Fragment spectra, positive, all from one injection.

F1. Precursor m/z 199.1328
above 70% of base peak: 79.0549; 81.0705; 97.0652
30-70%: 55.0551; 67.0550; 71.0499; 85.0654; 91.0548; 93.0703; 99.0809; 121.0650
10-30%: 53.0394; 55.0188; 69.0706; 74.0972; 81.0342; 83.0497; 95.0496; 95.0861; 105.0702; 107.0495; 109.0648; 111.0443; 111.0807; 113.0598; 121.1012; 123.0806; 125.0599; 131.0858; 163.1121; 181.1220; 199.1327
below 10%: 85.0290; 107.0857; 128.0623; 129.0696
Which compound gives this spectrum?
Ion C11H19O3+, likely [M+H]+ of C11H18O3; structure open. Energy setting: 27.5.

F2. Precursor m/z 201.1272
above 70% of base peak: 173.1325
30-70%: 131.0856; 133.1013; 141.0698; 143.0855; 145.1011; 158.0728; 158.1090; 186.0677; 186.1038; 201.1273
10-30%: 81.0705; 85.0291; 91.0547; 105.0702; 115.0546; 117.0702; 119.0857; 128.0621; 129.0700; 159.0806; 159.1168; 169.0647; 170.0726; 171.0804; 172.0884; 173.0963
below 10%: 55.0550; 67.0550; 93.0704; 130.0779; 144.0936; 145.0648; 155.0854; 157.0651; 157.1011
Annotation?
Peaks explained: 173.1325 C13H17+, 141.0698 C11H9+, 131.0856 C10H11+. Ion formula C14H17O+; adduct and structure open. Energy setting: 27.5.

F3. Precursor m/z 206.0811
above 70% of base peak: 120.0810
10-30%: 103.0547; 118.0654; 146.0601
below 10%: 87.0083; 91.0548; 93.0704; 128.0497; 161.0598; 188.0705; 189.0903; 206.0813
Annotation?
Ion formula C11H12NO3+; adduct and structure open. Energy setting: 27.5.
Chance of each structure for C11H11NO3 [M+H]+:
  3-(2,3-dihydroindol-1-yl)-3-oxopropanoic acid, O=C(O)CC(=O)N1CCc2ccccc21 (12%)
  O=C(O)CC(=O)NC=Cc1ccccc1 (in silico) (3%)
  something else (85%)

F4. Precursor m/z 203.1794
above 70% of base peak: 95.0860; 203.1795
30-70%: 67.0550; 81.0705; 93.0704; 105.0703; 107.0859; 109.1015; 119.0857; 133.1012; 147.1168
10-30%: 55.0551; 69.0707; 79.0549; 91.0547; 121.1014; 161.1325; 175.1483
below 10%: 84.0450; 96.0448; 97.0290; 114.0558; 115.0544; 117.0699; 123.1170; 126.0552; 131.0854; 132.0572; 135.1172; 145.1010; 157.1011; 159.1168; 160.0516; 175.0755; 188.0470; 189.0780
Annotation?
Ion formula C15H23+; adduct and structure open. Energy setting: 27.5.

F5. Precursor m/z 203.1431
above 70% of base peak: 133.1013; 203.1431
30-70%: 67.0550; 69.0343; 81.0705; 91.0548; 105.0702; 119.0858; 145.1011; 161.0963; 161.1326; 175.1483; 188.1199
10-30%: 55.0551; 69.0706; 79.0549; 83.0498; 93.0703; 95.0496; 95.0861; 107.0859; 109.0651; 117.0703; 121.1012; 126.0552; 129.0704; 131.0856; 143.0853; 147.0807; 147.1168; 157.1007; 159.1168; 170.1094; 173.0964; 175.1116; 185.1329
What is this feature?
Ion formula C14H19O+; adduct and structure open. Energy setting: 27.5.

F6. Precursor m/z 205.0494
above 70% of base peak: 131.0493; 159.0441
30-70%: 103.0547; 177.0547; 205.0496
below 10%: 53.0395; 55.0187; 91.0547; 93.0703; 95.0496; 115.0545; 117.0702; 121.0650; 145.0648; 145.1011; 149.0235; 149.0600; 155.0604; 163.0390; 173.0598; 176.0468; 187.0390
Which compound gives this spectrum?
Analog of Anhydrobrazilic Acid (COc1ccc2c(=O)c(CC(=O)O)coc2c1); mass difference -30.0106, -CH2O. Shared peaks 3, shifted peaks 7. That gives C11H8O4 ([M+H]+). Treat the relationship as a lead only. Energy setting: 27.5.

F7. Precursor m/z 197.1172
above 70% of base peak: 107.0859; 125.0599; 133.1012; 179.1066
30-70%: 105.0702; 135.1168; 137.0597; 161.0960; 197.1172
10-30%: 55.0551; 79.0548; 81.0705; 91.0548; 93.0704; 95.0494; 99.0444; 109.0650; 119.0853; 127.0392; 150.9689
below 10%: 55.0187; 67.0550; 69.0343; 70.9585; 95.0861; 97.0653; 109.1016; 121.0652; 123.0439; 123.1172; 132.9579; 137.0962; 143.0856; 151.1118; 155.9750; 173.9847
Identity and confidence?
[M+H]+ of C11H16O3. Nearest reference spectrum Loliolide, CC1(C)CC(O)CC2(C)OC(=O)C=C12; the fit is partial, so an isomer is as likely. Belongs to Organoheterocyclic compounds / Benzofurans. Energy setting: 27.5.

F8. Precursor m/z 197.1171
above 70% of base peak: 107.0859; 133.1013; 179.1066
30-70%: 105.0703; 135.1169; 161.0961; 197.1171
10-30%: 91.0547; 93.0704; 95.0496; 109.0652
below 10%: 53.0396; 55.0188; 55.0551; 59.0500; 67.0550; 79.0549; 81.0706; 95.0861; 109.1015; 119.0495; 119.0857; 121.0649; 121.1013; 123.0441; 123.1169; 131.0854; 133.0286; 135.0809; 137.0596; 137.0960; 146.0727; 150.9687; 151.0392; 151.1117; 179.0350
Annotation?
Assigned ions: 179.1066 C11H15O2+, 161.0961 C11H13O+, 135.1169 C10H15+, 133.1013 C10H13+, 107.0859 C8H11+, 105.0703 C8H9+. Level 2: Loliolide | C11H16O3 | [M+H]+ | CC1(C)CC(O)CC2(C)OC(=O)C=C12 A positional isomer or stereoisomer could give the same spectrum. Belongs to Organoheterocyclic compounds / Benzofurans. Energy setting: 27.5.

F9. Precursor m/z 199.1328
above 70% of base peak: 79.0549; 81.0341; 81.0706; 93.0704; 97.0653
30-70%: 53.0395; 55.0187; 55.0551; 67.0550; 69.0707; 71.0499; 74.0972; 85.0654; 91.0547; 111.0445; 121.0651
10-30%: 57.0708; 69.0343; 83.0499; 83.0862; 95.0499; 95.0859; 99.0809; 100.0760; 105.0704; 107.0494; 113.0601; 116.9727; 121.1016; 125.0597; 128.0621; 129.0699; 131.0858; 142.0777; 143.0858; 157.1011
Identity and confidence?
Ion C11H19O3+, likely [M+H]+ of C11H18O3; structure open. Energy setting: 27.5.

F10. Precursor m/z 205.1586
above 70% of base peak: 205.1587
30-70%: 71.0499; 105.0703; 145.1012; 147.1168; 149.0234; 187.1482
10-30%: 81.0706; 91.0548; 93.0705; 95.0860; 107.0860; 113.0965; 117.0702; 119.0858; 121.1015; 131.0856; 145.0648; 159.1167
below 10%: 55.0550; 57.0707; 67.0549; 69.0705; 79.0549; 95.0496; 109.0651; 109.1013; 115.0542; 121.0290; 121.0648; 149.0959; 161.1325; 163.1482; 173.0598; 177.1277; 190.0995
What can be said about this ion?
Ion formula C14H21O+; adduct and structure open. Energy setting: 27.5.

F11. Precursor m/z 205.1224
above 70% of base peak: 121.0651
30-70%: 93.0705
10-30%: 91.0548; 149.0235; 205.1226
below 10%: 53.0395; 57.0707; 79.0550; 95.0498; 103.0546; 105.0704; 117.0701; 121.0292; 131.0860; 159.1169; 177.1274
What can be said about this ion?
Ion formula C13H17O2+; adduct and structure open. Energy setting: 27.5.

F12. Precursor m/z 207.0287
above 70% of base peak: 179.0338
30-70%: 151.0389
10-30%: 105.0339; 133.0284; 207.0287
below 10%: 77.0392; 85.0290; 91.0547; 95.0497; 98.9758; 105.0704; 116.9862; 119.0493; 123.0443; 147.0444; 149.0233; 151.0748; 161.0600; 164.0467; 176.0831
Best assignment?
Ion formula C10H7O5+; adduct and structure open. Energy setting: 27.5.

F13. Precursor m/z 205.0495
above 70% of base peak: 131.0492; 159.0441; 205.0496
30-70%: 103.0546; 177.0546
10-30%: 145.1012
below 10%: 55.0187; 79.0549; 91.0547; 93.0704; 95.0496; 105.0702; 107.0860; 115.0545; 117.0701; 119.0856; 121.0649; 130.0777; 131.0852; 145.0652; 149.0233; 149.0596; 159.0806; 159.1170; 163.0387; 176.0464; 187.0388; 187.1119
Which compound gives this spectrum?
Fragments: 159.0441 C10H7O2+, 131.0492 C9H7O+. Ion formula C11H9O4+; adduct and structure open. Energy setting: 27.5.

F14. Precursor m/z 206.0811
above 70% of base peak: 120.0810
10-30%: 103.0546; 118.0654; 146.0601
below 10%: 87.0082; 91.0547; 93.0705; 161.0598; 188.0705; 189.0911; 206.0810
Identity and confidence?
Ion formula C11H12NO3+; adduct and structure open. Energy setting: 27.5.
Chance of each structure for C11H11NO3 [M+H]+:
  3-(2,3-dihydroindol-1-yl)-3-oxopropanoic acid, O=C(O)CC(=O)N1CCc2ccccc21 (12%)
  O=C(O)CC(=O)NC=Cc1ccccc1 (in silico) (3%)
  something else (85%)

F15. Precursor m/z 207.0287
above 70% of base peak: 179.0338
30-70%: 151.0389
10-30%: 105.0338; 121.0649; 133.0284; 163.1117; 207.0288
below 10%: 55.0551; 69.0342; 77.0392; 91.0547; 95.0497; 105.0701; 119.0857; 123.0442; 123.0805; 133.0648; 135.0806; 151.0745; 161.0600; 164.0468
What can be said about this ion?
Main product ions: 179.0338 C9H7O4+, 151.0389 C8H7O3+. Ion formula C10H7O5+; adduct and structure open. Energy setting: 27.5.

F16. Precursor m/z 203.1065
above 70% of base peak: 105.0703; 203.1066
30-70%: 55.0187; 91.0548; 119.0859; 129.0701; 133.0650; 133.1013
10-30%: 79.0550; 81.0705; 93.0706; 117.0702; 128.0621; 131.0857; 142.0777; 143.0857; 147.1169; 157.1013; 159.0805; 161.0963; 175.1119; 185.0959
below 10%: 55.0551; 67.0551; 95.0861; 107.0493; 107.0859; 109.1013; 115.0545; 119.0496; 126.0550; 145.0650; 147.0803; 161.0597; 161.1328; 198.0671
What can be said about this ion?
Ion formula C13H15O2+; adduct and structure open. Energy setting: 27.5.

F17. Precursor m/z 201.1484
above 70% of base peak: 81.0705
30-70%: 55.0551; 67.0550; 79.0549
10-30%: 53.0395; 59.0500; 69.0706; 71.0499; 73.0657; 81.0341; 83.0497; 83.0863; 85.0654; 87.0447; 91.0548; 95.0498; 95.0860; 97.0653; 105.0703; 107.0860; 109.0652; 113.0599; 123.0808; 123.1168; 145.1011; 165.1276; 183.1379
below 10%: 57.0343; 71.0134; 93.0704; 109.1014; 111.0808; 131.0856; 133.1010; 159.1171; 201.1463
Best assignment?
Ion C11H21O3+, likely [M+H]+ of C11H20O3; structure open. Energy setting: 27.5.

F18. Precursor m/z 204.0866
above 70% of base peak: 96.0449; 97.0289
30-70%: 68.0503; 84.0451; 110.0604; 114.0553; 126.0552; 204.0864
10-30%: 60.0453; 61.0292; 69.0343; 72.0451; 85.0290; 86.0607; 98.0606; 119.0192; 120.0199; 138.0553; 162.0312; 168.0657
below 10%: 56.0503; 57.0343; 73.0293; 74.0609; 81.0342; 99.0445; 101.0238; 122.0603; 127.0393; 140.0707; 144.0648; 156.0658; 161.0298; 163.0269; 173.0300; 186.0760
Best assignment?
Ion formula C8H14NO5+; adduct and structure open. Likely class: Organooxygen compounds. Energy setting: 27.5.

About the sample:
Source given for the study: Triadica sebifera
Acquired on: Q Exactive
Study: Reference metabolome of Triadica sebifera, several tissues, redundant spectra removed
